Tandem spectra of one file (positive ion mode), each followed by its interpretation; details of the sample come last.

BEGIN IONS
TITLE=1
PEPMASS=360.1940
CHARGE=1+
56.0500 113 C3H6N+
70.0655 999 C4H8N+
72.0810 42 C4H10N+
86.0966 355 C5H12N+
87.0998 53
104.0529 356 C4H10NS+
120.0808 40 C8H10N+
132.1018 41 C6H14NO2+
153.1025 90 C8H13N2O+
181.0972 48 C9H13N2O2+
201.1055 151 C9H17N2OS+
217.1343 77 C13H17N2O+
229.1011 79 C10H17N2O2S+
229.1550 791 C11H21N2O3+
263.1406 60
360.1950 167 C16H30N3O4S+ precursor
END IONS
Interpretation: Composition C16H30N3O4S+; not identified further. Possibly formed in the source. Confidence 0.90. RT = 4.5 min

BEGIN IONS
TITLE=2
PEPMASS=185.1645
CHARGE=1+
55.0548 48 C4H7+
72.0811 999 C4H10N+
86.0966 924 C5H12N+
112.1124 42 C7H14N+
114.0914 46 C6H12NO+
140.1070 94 C8H14NO+
END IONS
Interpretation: Composition C10H21N2O+; not identified further. Confidence 1.00. RT = 4.9 min

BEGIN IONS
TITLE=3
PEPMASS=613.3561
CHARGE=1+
70.0655 999 C4H8N+
72.0812 169 C4H10N+
84.0445 47 C4H6NO+
86.0966 282 C5H12N+
127.0870 90 C6H11N2O+
129.1022 67 C6H13N2O+
155.0817 279 C7H11N2O2+
169.1333 122 C9H17N2O+
197.1290 122 C10H17N2O2+
215.1395 53 C10H19N2O3+
231.1709 54 C11H23N2O3+
254.1501 51 C12H20N3O3+
256.1298 70 C11H18N3O4+
284.1245 378 C12H18N3O5+
355.1979 49
383.1926 93 C17H27N4O6+
397.2088 52 C18H29N4O6+
END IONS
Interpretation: Likely formula C28H48N6O9 ([M+H]+, ion C28H49N6O9+). Confidence 0.96. RT = 5.0 min

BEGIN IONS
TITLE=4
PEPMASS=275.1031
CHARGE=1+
74.0240 60 C2H4NO2+
118.0653 61 C8H8N+
130.0653 143 C9H8N+
156.0810 92 C11H10N+
159.0919 991 C10H11N2+
168.0809 62 C12H10N+
184.0759 437 C12H10NO+
188.0708 76 C11H10NO2+
202.0864 999 C12H12NO2+
240.0658 81 C14H10NO3+
258.0765 91 C14H12NO4+
275.1010 71 C14H15N2O4+ precursor
END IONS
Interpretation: Level 4: C14H14N2O4 | [M+H]+. RT = 5.9 min

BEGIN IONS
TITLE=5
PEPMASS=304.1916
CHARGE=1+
133.1013 119 C10H13+
137.0598 999 C8H9O2+
151.1119 69 C10H15O+
168.1385 201 C10H18NO+
END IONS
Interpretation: Composition C18H26NO3+; not identified further. Likely class: Phenols. Confidence 1.00. RT = 7.8 min

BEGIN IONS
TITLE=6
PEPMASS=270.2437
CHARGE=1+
55.0547 385 C4H7+
57.0705 216 C4H9+
67.0546 449 C5H7+
69.0703 881 C5H9+
81.0702 956 C6H9+
83.0858 742 C6H11+
93.0702 347 C7H9+
95.0856 999 C7H11+
97.1014 752 C7H13+
107.0855 372 C8H11+
109.1015 636 C8H13+
111.1170 269 C8H15+
121.1014 665 C9H13+
123.1170 310 C9H15+
133.1014 324 C10H13+
135.1171 759 C10H15+
137.1327 215 C10H17+
147.1166 374 C11H15+
161.1329 329
217.1955 741 C16H25+
235.2061 619 C16H27O+
270.2428 501 C16H32NO2+ precursor
END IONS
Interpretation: Composition C16H32NO2+; not identified further. Confidence 0.99. RT = 8.4 min

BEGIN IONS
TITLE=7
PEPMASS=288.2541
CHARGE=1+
55.0548 174 C4H7+
67.0547 218 C5H7+
69.0703 465 C5H9+
81.0701 586 C6H9+
83.0858 399 C6H11+
86.0965 311
93.0702 186 C7H9+
95.0857 537 C7H11+
97.1014 458 C7H13+
107.0859 170 C8H11+
109.1014 321 C8H13+
121.1013 451 C9H13+
123.1171 198 C9H15+
133.1012 187 C10H13+
135.1170 390 C10H15+
147.1176 149 C11H15+
161.1330 221
217.1956 515 C16H25+
235.2062 459 C16H27O+
252.2324 406 C16H30NO+
253.2154 169 C16H29O2+
270.2433 999 C16H32NO2+
END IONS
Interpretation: Composition C16H34NO3+; not identified further. Confidence 0.97. RT = 8.4 min

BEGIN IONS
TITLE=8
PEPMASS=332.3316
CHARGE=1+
58.0657 128 C3H8N+
91.0543 386 C7H7+
240.2688 214 C16H34N+
332.3315 999 C23H42N+ precursor
END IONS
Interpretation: Composition C23H42N+; not identified further. Likely class: Benzene and substituted derivatives. Confidence 1.00. RT = 11.0 min

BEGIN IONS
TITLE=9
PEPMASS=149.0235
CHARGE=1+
65.0391 26 C5H5+
67.0295 163
72.0051 10
109.0191 11
121.0286 181 C7H5O2+
149.0235 999 C8H5O3+ precursor
END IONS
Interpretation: Composition C8H5O3+; not identified further. Confidence 0.99. RT = 12.0 min

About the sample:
Source given for the study: 818|Bacteroides thetaiotaomicron
MS platform: Q Exactive
Preparation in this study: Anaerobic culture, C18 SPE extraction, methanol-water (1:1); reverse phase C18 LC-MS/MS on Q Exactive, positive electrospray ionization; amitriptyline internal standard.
Time: 72 h
Medium: PSB
Method: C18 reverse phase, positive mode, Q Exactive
Extract: C18 SPE, methanol-water (1:1)
Treatment: Ketchup extract
Dataset: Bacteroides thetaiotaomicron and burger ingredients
